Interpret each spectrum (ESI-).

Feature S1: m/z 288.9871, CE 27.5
- VS above 70% of base peak: 96.960 [HO4S-]
- M 10-30%: 191.056
- W below 10%: 78.959, 79.957, 142.999, 173.009
Annotation: Likely formula C6H10O11S ([M-H]-, ion C6H9O11S-).
Chance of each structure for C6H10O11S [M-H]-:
  O=C(O)C(O)C(O)C(OS(=O)(=O)O)C(O)C(=O)O (in silico) (0.13)
  3,4,5,6-tetrahydroxy-2-sulfooxyoxane-2-carboxylic acid, O=C(O)C1(OS(=O)(=O)O)OC(O)C(O)C(O)C1O (0.07)
  sulfo 2,3,4,5-tetrahydroxy-6-oxohexaneperoxoate, O=CC(O)C(O)C(O)C(O)C(=O)OOS(=O)(=O)O (0.05)
  O=C(O)C(O)C(O)C(O)C(OS(=O)(=O)O)C(=O)O (in silico) (0.04)
  something else (0.71)

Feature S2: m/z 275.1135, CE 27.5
- VS above 70% of base peak: 215.092 [C10H15O5-]
- S 30-70%: 171.103 [C9H15O3-], 233.103 [C10H17O6-]
- M 10-30%: 59.014 [C2H3O2-], 125.097 [C8H13O-], 153.092 [C9H13O2-], 275.114 [precursor]
- W below 10%: 57.034, 71.050 [C4H7O-], 81.034, 96.960, 99.045, 111.081, 123.081, 135.081, 169.087 [C9H13O3-], 172.106, 173.082 [C8H13O4-], 187.098, 197.082, 216.096, 234.106
Annotation: The ion is C12H19O7-.

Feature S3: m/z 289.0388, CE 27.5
- VS above 70% of base peak: 209.082 [C11H13O4-]
- S 30-70%: 79.957, 109.029 [C6H5O2-], 161.024 [C9H5O3-], 179.035 [C9H7O4-], 194.058 [C10H10O4-•], 289.039 [precursor]
- M 10-30%: 123.045 [C7H7O2-], 125.024 [C6H5O3-], 137.024 [C7H5O3-], 151.040 [C8H7O3-], 176.048 [C10H8O3-•], 203.071, 205.050 [C11H9O4-], 245.082
- W below 10%: 96.960 [HO4S-], 97.029 [C5H5O2-], 149.024 [C8H5O3-], 161.061 [C10H9O2-], 187.040 [C11H7O3-], 191.071 [C11H11O3-], 259.028
Annotation: Likely formula C11H14O7S ([M-H]-, ion C11H13O7S-).

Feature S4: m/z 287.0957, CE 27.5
- VS above 70% of base peak: 96.960 [HO4S-], 287.096 [precursor]
- S 30-70%: 79.957
- M 10-30%: 95.952, 272.072 [C12H16O5S-•]
- W below 10%: 136.991, 273.074
Annotation: Likely formula C13H20O5S ([M-H]-, ion C13H19O5S-).

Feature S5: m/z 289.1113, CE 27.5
- VS above 70% of base peak: 96.960 [HO4S-], 289.111 [precursor]
- W below 10%: 79.957, 95.952
Annotation: Likely formula C13H22O5S ([M-H]-, ion C13H21O5S-).

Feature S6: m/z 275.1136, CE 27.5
- VS above 70% of base peak: 59.014 [C2H3O2-], 171.103 [C9H15O3-], 215.092 [C10H15O5-]
- S 30-70%: 173.082 [C8H13O4-], 233.103 [C10H17O6-], 275.114 [precursor]
- M 10-30%: 111.081 [C7H11O-], 125.097 [C8H13O-], 153.092 [C9H13O2-]
- W below 10%: 97.066, 101.043, 109.066 [C7H9O-], 127.076 [C7H11O2-], 140.059, 155.071 [C8H11O3-], 172.106, 174.085, 187.097, 195.067, 197.082 [C10H13O4-], 216.095, 234.106
Annotation: The ion is C12H19O7-.

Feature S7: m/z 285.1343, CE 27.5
- VS above 70% of base peak: 59.014 [C2H3O2-], 181.123 [C11H17O2-]
- M 10-30%: 225.113 [C12H17O4-]
- W below 10%: 60.017, 69.928, 133.030, 151.004, 182.127, 226.117, 243.122, 285.134 [precursor]
Annotation: The ion is C14H21O6-.

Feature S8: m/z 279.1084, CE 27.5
- VS above 70% of base peak: 59.014 [C2H3O2-]
- S 30-70%: 71.014 [C3H3O2-], 89.024 [C3H5O3-], 101.024 [C4H5O3-], 279.108 [precursor]
- M 10-30%: 85.030 [C4H5O2-], 113.024 [C5H5O3-], 119.035 [C4H7O4-]
- W below 10%: 55.019, 58.006, 72.993, 83.014, 87.009, 95.014, 96.960, 99.045 [C5H7O2-], 117.055, 131.035, 143.035 [C6H7O4-], 149.046, 161.045, 179.056 [C6H11O6-]
Annotation: Likely formula C11H20O8 ([M-H]-, ion C11H19O8-).

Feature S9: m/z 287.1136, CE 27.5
- VS above 70% of base peak: 155.108 [C9H15O2-]
- M 10-30%: 59.014 [C2H3O2-], 87.009 [C3H3O3-], 103.004 [C3H3O4-], 112.988 [C4HO4-], 135.045 [C8H7O2-], 151.004
- W below 10%: 96.960, 109.029 [C6H5O2-], 121.029 [C7H5O2-], 125.024 [C6H5O3-], 130.998 [C4H3O5-], 137.024 [C7H5O3-], 149.024 [C8H5O3-], 156.110, 161.024, 165.019, 173.060, 175.040 [C10H7O3-], 201.056 [C12H9O3-], 259.061, 287.117 [precursor]
Annotation: The ion is C13H19O7-.

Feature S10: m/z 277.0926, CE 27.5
- VS above 70% of base peak: 71.014 [C3H3O2-]
- S 30-70%: 59.014 [C2H3O2-], 73.029 [C3H5O2-], 85.029 [C4H5O2-], 101.024 [C4H5O3-], 113.024 [C5H5O3-], 115.040 [C5H7O3-], 161.045 [C6H9O5-]
- M 10-30%: 83.014 [C4H3O2-], 89.024 [C3H5O3-], 99.009 [C4H3O3-], 120.996, 277.093 [precursor]
- W below 10%: 55.019 [C3H3O-], 57.034 [C3H5O-], 71.050 [C4H7O-], 75.009 [C2H3O3-], 87.009 [C3H3O3-], 95.014 [C5H3O2-], 131.035 [C5H7O4-], 159.030 [C6H7O5-], 233.104 [C10H17O6-]
Annotation: The ion is C11H17O8-.

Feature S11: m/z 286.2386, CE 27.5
- VS above 70% of base peak: 286.238 [precursor]
- W below 10%: 59.014 [C2H3O2-], 61.988, 70.030 [C3H4NO-], 74.061 [C3H8NO-], 117.071 [C9H9-], 118.051 [C4H8NO3-], 240.233 [C15H30NO-], 242.212 [C14H28NO2-], 268.228 [C16H30NO2-]
Annotation: The ion is C16H32NO3-.

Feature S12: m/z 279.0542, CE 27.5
- VS above 70% of base peak: 96.960 [HO4S-]
- S 30-70%: 279.054 [precursor]
- W below 10%: 59.014 [C2H3O2-], 79.957, 87.009, 107.087 [C8H11-], 137.097, 199.097 [C10H15O4-], 217.054 [C9H13O4S-], 219.033 [C8H11O5S-]
Annotation: Likely formula C10H16O7S ([M-H]-, ion C10H15O7S-).

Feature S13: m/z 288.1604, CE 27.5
- VS above 70% of base peak: 288.160 [precursor]
- S 30-70%: 134.025 [C7H4NO2-], 136.040 [C7H6NO2-]
- W below 10%: 59.014, 69.988, 69.992, 81.035, 92.051, 93.035 [C6H5O-], 108.045 [C6H6NO-], 109.029 [C6H5O2-], 135.033 [C7H5NO2-•], 137.025 [C7H5O3-], 137.044, 148.040, 149.048, 176.035 [C9H6NO3-], 177.042, 190.051
Annotation: Likely formula C17H23NO3 ([M-H]-, ion C17H22NO3-).

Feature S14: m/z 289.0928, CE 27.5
- VS above 70% of base peak: 111.009 [C5H3O3-]
- S 30-70%: 173.009 [C6H5O6-]
- M 10-30%: 85.029 [C4H5O2-], 154.999
- W below 10%: 67.019 [C4H3O-], 72.993, 83.014 [C4H3O2-], 96.960, 98.956, 101.025, 112.012, 129.019 [C5H5O4-], 159.085
Annotation: The ion is C12H17O8-. Likely class: Carboxylic acids and derivatives.

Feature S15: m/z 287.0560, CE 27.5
- VS above 70% of base peak: 137.024 [C7H5O3-], 287.056 [precursor]
- S 30-70%: 109.029 [C6H5O2-], 121.029 [C7H5O2-], 125.024 [C6H5O3-], 149.024 [C8H5O3-], 165.019 [C8H5O4-], 175.040 [C10H7O3-], 201.055 [C12H9O3-], 259.061 [C14H11O5-]
- M 10-30%: 83.014 [C4H3O2-], 135.045 [C8H7O2-], 150.032 [C8H6O3-•], 159.045 [C10H7O2-], 161.024 [C9H5O3-], 173.061 [C11H9O2-], 177.055, 203.035 [C11H7O4-], 215.071 [C13H11O3-], 217.050 [C12H9O4-], 219.066, 243.066
Annotation: The ion is C15H11O6-.

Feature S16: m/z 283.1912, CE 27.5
- VS above 70% of base peak: 125.097 [C8H13O-]
- S 30-70%: 59.014 [C2H3O2-]
- M 10-30%: 97.066 [C6H9O-], 201.025, 283.194 [precursor]
- W below 10%: 57.034 [C3H5O-], 61.988, 95.050, 101.024, 123.081 [C8H11O-], 126.100, 127.076, 131.035, 141.092, 161.045, 163.061, 169.087, 187.097, 200.945, 202.028, 223.082, 268.038
Annotation: Likely formula C16H28O4 ([M-H]-, ion C16H27O4-).

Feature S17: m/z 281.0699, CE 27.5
- VS above 70% of base peak: 96.960 [HO4S-], 281.070 [precursor]
- S 30-70%: 59.014 [C2H3O2-], 219.069 [C9H15O4S-]
- M 10-30%: 201.113 [C10H17O4-], 221.048 [C8H13O5S-]
- W below 10%: 71.014, 79.957, 80.965, 141.092, 193.051, 220.072, 222.052
Annotation: The ion is C10H17O7S-.

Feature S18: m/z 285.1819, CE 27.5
- VS above 70% of base peak: 59.014 [C2H3O2-]
- M 10-30%: 119.050 [C8H7O-], 120.996, 225.161 [C12H21N2O2-]
- W below 10%: 71.014, 72.993, 83.050, 89.024 [C3H5O3-], 96.960, 101.025, 113.025, 117.054, 119.035, 142.066, 143.070, 159.065, 163.040, 179.056, 204.067, 205.070, 207.151, 223.026
Annotation: The ion is C14H25N2O4-.
Chance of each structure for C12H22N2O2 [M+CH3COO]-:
  1,8-diazacyclotetradecane-2,7-dione, O=C1CCCCC(=O)NCCCCCCN1 (0.22)
  something else (0.78)

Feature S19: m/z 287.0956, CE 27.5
- VS above 70% of base peak: 96.960 [HO4S-]
- W below 10%: 79.957, 135.045, 151.004, 287.095 [precursor]
Annotation: Likely formula C13H20O5S ([M-H]-, ion C13H19O5S-).

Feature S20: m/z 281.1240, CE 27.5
- VS above 70% of base peak: 59.014 [C2H3O2-], 71.014 [C3H3O2-], 101.024 [C4H5O3-]
- S 30-70%: 85.029 [C4H5O2-], 89.024 [C3H5O3-], 113.024 [C5H5O3-], 161.045 [C6H9O5-], 281.124 [precursor]
- M 10-30%: 73.029 [C3H5O2-], 83.014 [C4H3O2-], 119.035 [C4H7O4-], 119.071 [C5H11O3-]
- W below 10%: 55.019 [C3H3O-], 57.034 [C3H5O-], 58.006, 87.009 [C3H3O3-], 87.045 [C4H7O2-], 95.014 [C5H3O2-], 99.009 [C4H3O3-], 143.035 [C6H7O4-], 159.029, 179.056 [C6H11O6-]
Annotation: The ion is C11H21O8-.

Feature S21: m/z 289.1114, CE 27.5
- VS above 70% of base peak: 96.960 [HO4S-], 289.111 [precursor]
- W below 10%: 79.957
Annotation: Likely formula C13H22O5S ([M-H]-, ion C13H21O5S-).

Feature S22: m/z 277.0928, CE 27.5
- VS above 70% of base peak: 131.035 [C5H7O4-]
- S 30-70%: 85.029 [C4H5O2-]
- M 10-30%: 175.025 [C6H7O6-]
- W below 10%: 57.035 [C3H5O-], 59.014, 69.034, 71.014, 72.993, 75.009, 79.957, 96.960, 99.009 [C4H3O3-], 101.025, 101.061 [C5H9O2-], 113.024 [C5H5O3-], 129.019 [C5H5O4-], 132.038, 146.082, 157.014, 193.035, 196.982, 277.096 [precursor]
Annotation: Likely formula C11H18O8 ([M-H]-, ion C11H17O8-). Likely class: Organooxygen compounds.

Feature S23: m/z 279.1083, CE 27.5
- VS above 70% of base peak: 59.014 [C2H3O2-], 89.024 [C3H5O3-]
- S 30-70%: 71.014 [C3H3O2-], 101.024 [C4H5O3-], 119.035 [C4H7O4-], 279.108 [precursor]
- M 10-30%: 113.024 [C5H5O3-]
- W below 10%: 58.006, 72.993 [C2HO3-], 73.029, 83.014, 85.029 [C4H5O2-], 87.009, 95.014, 96.960, 99.045, 117.056 [C5H9O3-], 131.035, 143.035 [C6H7O4-], 149.045, 161.045, 179.056
Annotation: Likely formula C11H20O8 ([M-H]-, ion C11H19O8-).

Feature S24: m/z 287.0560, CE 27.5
- VS above 70% of base peak: 125.024 [C6H5O3-], 137.024 [C7H5O3-], 287.056 [precursor]
- S 30-70%: 109.029 [C6H5O2-], 121.030 [C7H5O2-], 149.024 [C8H5O3-], 175.040 [C10H7O3-], 201.056 [C12H9O3-], 259.060
- M 10-30%: 83.014 [C4H3O2-], 135.045 [C8H7O2-], 151.040 [C8H7O3-], 159.045 [C10H7O2-], 161.024 [C9H5O3-], 165.019 [C8H5O4-], 173.061 [C11H9O2-], 177.056, 203.035 [C11H7O4-], 215.071, 217.050 [C12H9O4-], 219.066, 243.066
Annotation: The ion is C15H11O6-.

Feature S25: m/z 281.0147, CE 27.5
- VS above 70% of base peak: 88.988 [C2HO4-]
- M 10-30%: 60.993 [CHO3-]
- W below 10%: 58.996, 59.014 [C2H3O2-], 71.014 [C3H3O2-], 74.991, 85.029 [C4H5O2-], 87.009, 89.025, 95.014, 101.024, 111.009, 112.988, 113.024 [C5H5O3-], 149.007, 173.009, 192.997, 236.985
Annotation: Likely formula C8H10O11 ([M-H]-, ion C8H9O11-).

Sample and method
Source given for the study: Camellia sinensis
MS platform: Q Exactive
Study: Reference metabolome of Camellia sinensis, several tissues, redundant spectra removed
